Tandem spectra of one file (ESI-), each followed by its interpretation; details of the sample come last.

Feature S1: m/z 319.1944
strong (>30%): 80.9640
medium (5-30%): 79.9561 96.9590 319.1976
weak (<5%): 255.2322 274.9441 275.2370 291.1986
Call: Likely formula C16H32O4S ([M-H]-, ion C16H31O4S-).
Chance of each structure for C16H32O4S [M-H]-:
0.12 3-oxohexadecane-1-sulfonic acid, CCCCCCCCCCCCCC(=O)CCS(=O)(=O)O
0.05 1-oxohexadecane-2-sulfonic acid, CCCCCCCCCCCCCCC(C=O)S(=O)(=O)O
0.04 1-oxohexadecane-1-sulfonic acid, CCCCCCCCCCCCCCCC(=O)S(=O)(=O)O
0.79 none of these

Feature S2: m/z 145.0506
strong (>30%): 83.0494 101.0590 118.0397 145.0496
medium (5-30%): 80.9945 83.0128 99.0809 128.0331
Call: Main product ions: 101.0590 C5H9O2-, 83.0494 C5H7O-. Ion formula C6H9O4-; adduct and structure open.

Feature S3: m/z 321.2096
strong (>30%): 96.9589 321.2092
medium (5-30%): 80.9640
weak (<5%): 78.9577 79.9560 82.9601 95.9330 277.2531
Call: Likely formula C16H34O4S ([M-H]-, ion C16H33O4S-).

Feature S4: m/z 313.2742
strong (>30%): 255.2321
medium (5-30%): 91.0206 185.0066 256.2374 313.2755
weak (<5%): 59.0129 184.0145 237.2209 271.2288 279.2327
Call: Ion formula C19H37O3-; adduct and structure open.

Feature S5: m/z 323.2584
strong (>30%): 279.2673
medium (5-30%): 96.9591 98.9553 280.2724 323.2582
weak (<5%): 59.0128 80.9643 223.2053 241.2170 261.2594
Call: Main product ions: 279.2673 C19H35O-, 223.2053 C15H27O-. Ion formula C20H35O3-; adduct and structure open.

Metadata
Organism listed for the study: Rattus norvegicus
MS platform: Thermo Q Exactive HF-X Orbitrap
Run details: method: negative ion mode, reversed phase HSS T3; material: Rat H9C2 cell line; chromatography: Reversed phase; ACQUITY UPLC HSS T3 (100 x 2.1mm,1.8um)
Title: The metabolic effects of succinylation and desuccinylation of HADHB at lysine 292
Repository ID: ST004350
